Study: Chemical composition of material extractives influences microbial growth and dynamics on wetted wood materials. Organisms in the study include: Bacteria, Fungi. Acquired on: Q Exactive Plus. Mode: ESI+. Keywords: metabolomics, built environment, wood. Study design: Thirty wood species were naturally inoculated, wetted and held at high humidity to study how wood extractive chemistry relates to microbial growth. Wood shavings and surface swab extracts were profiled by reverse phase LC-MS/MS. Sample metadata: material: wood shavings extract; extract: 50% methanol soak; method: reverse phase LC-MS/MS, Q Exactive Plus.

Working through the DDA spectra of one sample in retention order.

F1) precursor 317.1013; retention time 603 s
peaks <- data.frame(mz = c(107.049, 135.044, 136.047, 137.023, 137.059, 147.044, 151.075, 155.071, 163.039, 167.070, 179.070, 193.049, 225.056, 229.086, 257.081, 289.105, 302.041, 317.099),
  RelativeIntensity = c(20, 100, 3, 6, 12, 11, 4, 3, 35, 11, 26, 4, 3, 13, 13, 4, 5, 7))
Fragments: 257.081 C15H13O4+, 229.086 C14H13O3+, 179.070 C10H11O3+, 163.039 C9H7O3+, 135.044 C8H7O2+, 107.049 C7H7O+. Likely formula C17H16O6 ([M+H]+, ion C17H17O6+).
Chance of each structure for C17H16O6 [M+H]+: COc1cc(C2COc3cc(O)ccc3C2=O)cc(OC)c1O: 10%; violanone, COc1ccc(C2COc3cc(O)ccc3C2=O)c(OC)c1O: 9%; COc1cc(C2COc3cc(O)ccc3C2=O)cc(O)c1OC (in silico): 8%; something else: 73%

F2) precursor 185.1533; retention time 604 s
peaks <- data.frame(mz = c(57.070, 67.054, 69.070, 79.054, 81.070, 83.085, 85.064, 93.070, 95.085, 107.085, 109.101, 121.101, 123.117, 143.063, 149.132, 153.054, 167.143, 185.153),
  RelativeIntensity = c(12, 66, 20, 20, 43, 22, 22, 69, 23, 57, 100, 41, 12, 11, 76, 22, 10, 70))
Likely formula C11H20O2 ([M+H]+, ion C11H21O2+).

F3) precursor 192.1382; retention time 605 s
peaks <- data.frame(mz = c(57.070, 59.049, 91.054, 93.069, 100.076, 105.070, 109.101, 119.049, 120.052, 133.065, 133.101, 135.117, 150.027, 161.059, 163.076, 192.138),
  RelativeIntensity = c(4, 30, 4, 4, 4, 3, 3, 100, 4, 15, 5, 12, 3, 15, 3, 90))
Composition C12H18NO+; not identified further.

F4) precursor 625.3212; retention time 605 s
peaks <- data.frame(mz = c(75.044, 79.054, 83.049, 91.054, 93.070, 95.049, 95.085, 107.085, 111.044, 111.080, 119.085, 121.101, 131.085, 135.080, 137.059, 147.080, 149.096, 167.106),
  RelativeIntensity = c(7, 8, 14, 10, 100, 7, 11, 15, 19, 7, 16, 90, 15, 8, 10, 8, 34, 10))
Composition C32H49O12+; not identified further.
Chance of each structure for C16H24O6 [2M+H]+: C=CC1(C)CCC=C(C)C(=O)OC2C(O)C(C)OC(O1)C2O: 18%; C=CC1(C)CCC=C(C)C(=O)OC2C(C)OC(O1)C(O)C2O: 15%; something else: 67%

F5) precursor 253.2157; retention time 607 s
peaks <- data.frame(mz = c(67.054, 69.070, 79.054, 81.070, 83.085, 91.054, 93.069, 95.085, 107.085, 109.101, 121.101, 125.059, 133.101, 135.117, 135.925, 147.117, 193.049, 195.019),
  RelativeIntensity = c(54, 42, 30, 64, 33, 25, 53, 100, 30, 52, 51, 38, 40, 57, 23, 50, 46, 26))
Composition C16H29O2+; not identified further.

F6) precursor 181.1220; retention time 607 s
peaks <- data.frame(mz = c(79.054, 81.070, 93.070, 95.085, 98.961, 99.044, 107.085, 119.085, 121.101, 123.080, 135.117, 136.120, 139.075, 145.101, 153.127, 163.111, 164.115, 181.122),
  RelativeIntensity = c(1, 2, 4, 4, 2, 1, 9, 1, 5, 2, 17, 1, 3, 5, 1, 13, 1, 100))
Neutral formula C11H16O2 ([M+H]+); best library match Dihydroactinidiolide, SMILES CC1(C)CCCC2(C)OC(=O)C=C12. Compound class: Benzofurans.

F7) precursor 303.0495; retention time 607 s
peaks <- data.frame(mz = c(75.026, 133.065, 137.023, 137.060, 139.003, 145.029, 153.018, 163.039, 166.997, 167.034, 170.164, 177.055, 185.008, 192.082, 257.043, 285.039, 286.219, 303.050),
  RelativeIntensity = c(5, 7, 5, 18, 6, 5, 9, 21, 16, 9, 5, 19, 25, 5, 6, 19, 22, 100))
Composition C15H11O7+; not identified further.

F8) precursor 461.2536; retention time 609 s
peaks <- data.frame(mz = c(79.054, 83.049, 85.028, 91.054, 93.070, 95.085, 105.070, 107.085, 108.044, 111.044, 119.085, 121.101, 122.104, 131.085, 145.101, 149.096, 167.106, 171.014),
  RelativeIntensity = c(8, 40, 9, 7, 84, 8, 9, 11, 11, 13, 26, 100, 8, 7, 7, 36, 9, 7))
Composition C26H37O7+; not identified further.

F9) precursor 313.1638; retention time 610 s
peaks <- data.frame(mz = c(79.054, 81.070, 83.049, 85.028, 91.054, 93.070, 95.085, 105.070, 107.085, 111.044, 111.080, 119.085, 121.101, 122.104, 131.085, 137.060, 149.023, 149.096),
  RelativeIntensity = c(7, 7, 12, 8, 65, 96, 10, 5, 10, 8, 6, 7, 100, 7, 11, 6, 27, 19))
Fragment formulas: 149.096 C10H13O+, 121.101 C9H13+, 93.070 C7H9+, 91.054 C7H7+. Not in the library, but it fragments like [(2S,3R,4S,5S,6R)-3,4,5-trihydroxy-6-(hydroxymethyl)oxan-2-yl] (2E,6E)-8-hydroxy-2,6-dimethylocta-2,6-dienoate (CC(=CCO)CCC=C(C)C(=O)OC1OC(CO)C(O)C(O)C1O) offset by -34.0055 = -H2O2. 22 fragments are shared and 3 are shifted. Ion C16H25O6+, neutral C16H24O6. Treat the relationship as a lead only.

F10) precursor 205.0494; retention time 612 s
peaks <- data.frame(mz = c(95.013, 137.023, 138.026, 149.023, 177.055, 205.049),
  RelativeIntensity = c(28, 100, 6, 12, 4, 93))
Fragments: 149.023 C8H5O3+, 137.023 C7H5O3+, 95.013 C5H3O2+. Composition C11H9O4+; not identified further.

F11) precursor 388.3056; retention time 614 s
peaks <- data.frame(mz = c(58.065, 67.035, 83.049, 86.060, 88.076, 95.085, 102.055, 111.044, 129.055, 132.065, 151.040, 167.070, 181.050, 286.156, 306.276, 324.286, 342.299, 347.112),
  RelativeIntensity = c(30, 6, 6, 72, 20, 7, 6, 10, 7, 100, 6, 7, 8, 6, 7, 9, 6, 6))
Best formula C21H41NO5 as [M+H]+; not identified further.

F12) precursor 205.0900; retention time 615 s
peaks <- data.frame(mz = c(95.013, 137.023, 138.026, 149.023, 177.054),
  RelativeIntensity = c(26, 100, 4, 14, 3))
Unknown.

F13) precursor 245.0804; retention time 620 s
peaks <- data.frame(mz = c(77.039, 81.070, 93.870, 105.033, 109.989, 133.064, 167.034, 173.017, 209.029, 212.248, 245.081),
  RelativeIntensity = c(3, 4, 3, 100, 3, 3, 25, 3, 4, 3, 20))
Peaks explained: 167.034 C8H7O4+, 105.033 C7H5O+. Composition C14H13O4+; not identified further.

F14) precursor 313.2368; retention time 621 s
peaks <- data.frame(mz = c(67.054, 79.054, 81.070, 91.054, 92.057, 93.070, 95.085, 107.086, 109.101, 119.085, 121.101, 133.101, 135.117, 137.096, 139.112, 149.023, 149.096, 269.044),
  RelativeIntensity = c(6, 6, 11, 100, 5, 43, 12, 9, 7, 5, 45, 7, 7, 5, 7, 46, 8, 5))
Composition C18H33O4+; not identified further.

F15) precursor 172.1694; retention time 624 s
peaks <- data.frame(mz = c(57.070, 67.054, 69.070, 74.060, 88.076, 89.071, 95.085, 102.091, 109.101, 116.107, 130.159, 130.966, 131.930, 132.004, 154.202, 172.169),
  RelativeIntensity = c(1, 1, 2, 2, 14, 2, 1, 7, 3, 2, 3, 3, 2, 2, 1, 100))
Fragment formulas: 130.159 C8H20N+, 116.107 C6H14NO+, 109.101 C8H13+, 102.091 C5H12NO+, 88.076 C4H10NO+, 69.070 C5H9+. Likely formula C10H21NO ([M+H]+, ion C10H22NO+).
Chance of each structure for C10H21NO [M+H]+: Decanamide, CCCCCCCCCC(N)=O: 44%; something else: 56%

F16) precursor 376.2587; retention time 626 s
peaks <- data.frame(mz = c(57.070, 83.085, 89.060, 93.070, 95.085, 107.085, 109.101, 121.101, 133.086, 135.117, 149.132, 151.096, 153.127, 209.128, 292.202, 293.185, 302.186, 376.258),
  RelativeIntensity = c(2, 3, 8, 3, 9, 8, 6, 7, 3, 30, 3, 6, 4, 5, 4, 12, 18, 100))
Composition C21H34N3O3+; not identified further.

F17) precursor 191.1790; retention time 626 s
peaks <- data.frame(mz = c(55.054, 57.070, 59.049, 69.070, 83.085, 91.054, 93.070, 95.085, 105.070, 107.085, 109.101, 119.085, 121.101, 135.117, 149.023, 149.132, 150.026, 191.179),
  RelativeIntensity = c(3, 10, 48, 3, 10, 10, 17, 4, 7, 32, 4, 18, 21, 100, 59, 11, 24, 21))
Composition C14H23+; not identified further. Possibly formed in the source.

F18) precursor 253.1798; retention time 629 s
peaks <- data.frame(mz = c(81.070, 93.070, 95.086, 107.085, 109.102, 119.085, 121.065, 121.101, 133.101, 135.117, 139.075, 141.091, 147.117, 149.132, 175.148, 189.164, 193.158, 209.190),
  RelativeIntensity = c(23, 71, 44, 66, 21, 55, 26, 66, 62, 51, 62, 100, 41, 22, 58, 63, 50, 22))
Peaks explained: 141.091 C8H13O2+, 121.101 C9H13+, 107.085 C8H11+, 93.070 C7H9+. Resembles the [M+H-H2O]+ spectrum of 5-hydroxyculmorin (CC1(C)C(O)CCC2(C)C3C(O)CC2(C)C(O)C31, m/z 237.1849); the precursor differs by +O. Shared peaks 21, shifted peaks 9. Ion formula C15H25O3+. Treat the relationship as a lead only.

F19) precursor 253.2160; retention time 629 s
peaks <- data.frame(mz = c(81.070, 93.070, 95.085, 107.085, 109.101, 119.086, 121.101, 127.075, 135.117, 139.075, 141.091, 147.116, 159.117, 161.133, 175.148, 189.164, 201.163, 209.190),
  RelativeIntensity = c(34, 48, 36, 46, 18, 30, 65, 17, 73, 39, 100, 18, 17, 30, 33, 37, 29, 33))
Composition C16H29O2+; not identified further.

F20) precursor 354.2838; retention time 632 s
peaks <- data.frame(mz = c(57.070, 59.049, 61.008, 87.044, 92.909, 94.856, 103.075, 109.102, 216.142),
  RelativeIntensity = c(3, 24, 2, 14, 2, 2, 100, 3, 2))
Fragments: 103.075 C5H11O2+, 87.044 C4H7O2+, 59.049 C3H7O+. Likely formula C17H36O6 ([M+NH4]+, ion C17H40NO6+). Likely class: Organooxygen compounds.
Chance of each structure for C17H36O6 [M+NH4]+: CCCCOCCOCCOCOCCOCCOCCCC: 42%; something else: 58%

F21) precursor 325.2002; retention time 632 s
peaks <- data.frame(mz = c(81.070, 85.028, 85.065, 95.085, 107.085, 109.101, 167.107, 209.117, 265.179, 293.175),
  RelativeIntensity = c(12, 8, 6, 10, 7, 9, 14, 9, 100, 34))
Composition C18H29O5+; not identified further.

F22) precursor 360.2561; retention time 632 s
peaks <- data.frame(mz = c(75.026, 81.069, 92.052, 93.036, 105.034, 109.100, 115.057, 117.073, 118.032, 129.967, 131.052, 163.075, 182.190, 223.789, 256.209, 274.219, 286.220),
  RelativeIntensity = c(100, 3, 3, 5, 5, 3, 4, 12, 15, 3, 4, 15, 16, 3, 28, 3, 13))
C19H38NO3S+ fits the precursor and fragments; [M+H]+ of C19H37NO3S. Structure not assigned.

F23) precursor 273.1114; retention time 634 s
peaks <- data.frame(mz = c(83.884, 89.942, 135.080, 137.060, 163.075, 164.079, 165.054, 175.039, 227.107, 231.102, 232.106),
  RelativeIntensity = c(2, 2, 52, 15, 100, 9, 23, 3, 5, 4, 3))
Fragment formulas: 227.107 C15H15O2+, 165.054 C9H9O3+, 163.075 C10H11O2+, 137.060 C8H9O2+, 135.080 C9H11O+. Level 2: Angolensin (r) | C16H16O4 | [M+H]+ | COc1ccc(C(C)C(=O)c2ccc(O)cc2O)cc1. Belongs to Phenylpropanoids and polyketides > Alpha-methyldeoxybenzoin flavonoids.

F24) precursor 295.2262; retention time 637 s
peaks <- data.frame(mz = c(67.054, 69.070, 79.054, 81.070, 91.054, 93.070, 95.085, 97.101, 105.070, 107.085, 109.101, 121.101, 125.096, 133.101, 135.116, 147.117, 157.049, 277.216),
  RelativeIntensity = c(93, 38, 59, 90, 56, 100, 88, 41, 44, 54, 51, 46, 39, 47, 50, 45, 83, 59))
Composition C18H31O3+; not identified further.

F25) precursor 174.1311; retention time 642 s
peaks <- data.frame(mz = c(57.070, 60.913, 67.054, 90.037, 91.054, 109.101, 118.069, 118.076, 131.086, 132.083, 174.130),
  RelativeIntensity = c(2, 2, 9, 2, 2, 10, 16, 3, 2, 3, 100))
Composition C9H20NS+; not identified further.

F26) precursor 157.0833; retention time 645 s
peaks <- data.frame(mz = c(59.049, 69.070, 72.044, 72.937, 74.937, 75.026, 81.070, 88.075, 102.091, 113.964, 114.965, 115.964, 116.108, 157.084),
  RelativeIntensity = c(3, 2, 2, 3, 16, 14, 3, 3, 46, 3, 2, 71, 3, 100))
Unassigned.

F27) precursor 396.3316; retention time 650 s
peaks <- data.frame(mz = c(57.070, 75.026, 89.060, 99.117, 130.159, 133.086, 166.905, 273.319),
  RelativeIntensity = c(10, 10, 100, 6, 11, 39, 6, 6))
Likely formula C20H42O6 ([M+NH4]+, ion C20H46NO6+). Likely class: Organooxygen compounds.
Chance of each structure for C20H42O6 [M+NH4]+: 2-[2-[2-[2-(2-decoxyethoxy)ethoxy]ethoxy]ethoxy]ethanol, CCCCCCCCCCOCCOCCOCCOCCOCCO: 49%; CCCCCCC(C)CCOCCOCCOCCOCCOCCO: 4%; CCCCC(C)CCCCOCCOCCOCCOCCOCCO: 3%; something else: 44%

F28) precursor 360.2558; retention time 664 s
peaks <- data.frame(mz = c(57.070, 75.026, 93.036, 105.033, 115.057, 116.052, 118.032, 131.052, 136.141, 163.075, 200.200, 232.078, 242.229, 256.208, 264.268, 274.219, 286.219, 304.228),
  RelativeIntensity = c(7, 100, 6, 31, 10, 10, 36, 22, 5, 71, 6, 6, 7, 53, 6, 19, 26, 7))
No confident match or formula.

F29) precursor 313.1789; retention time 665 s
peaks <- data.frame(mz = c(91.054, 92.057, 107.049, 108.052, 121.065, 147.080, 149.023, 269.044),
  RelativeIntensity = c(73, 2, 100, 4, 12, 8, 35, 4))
Best ion formula, uncertain: C20H25O3+.
